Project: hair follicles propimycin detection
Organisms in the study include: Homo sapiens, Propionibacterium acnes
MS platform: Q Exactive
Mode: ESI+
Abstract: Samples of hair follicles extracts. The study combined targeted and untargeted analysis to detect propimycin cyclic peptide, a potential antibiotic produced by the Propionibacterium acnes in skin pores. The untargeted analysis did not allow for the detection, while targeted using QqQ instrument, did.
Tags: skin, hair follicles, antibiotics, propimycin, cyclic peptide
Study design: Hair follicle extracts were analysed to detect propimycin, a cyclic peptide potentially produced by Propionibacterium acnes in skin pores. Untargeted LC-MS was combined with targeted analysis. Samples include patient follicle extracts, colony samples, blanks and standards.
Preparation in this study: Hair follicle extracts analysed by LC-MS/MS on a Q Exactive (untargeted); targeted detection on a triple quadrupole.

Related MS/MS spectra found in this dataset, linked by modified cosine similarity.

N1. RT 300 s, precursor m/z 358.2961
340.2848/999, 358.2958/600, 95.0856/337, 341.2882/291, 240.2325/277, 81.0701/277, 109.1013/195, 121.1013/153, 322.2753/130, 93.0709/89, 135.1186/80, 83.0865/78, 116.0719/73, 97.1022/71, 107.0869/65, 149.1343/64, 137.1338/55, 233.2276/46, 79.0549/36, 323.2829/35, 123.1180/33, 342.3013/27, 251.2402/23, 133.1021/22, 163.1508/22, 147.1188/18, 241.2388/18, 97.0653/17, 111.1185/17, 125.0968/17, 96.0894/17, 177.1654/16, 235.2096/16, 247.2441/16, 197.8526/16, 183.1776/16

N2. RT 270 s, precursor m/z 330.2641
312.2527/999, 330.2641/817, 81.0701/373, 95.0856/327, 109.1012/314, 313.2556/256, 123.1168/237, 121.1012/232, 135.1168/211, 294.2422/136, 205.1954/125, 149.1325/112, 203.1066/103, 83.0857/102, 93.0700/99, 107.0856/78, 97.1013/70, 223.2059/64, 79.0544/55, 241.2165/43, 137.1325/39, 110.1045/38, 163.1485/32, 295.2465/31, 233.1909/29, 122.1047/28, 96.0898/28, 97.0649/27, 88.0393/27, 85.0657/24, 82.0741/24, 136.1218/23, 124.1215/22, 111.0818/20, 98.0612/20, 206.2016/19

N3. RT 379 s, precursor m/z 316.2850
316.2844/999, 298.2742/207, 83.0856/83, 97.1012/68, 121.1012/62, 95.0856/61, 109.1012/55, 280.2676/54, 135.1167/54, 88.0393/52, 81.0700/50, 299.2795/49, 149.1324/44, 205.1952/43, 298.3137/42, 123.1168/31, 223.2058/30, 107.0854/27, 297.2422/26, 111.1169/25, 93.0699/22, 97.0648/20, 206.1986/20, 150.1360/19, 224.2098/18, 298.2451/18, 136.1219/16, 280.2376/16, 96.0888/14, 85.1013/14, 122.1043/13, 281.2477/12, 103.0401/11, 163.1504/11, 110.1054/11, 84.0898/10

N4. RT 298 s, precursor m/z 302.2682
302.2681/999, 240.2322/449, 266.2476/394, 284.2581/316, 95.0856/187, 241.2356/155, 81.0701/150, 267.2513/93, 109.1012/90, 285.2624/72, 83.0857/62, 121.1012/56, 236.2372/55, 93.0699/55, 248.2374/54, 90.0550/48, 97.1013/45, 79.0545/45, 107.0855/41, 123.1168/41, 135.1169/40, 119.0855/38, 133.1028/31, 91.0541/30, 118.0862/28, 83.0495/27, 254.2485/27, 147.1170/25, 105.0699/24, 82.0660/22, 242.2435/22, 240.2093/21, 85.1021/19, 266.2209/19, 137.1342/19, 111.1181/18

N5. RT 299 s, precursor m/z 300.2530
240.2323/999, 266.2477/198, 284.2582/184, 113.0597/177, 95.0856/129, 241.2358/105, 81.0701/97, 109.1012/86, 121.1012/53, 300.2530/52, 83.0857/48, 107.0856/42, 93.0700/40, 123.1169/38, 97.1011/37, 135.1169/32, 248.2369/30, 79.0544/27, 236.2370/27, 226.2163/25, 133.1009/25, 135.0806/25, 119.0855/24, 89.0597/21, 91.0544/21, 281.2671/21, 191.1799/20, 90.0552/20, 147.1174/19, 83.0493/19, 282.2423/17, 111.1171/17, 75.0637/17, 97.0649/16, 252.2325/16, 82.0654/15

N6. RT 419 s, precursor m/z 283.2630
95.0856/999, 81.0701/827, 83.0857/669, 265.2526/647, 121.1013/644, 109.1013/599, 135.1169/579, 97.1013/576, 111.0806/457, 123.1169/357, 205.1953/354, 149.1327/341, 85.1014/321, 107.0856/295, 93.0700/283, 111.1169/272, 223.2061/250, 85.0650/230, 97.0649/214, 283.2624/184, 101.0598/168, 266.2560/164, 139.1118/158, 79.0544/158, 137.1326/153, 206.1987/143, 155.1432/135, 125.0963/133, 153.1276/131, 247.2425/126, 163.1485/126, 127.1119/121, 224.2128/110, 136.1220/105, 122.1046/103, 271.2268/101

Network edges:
N6 to N3: +33.0220, +H3NO
N3 to N2: +13.9791, +O -H2
N2 to N1: +28.0320, +C2H4
N4 to N1: +56.0279, +C3H4O
N5 to N4: +2.0152, +H2

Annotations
N6: C18H34O2, [M+H]+: FA 18:1 or an isomer (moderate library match). Compound class: fatty acid.
N3: Tentative composition C18H38NO3+.
N2: The ion is C18H36NO4+.
N1: The ion is C20H40NO4+.
N4: The ion is C17H36NO3+. Estimated probability 0.95.
N5: The ion is C17H34NO3+. Estimated probability 0.98.
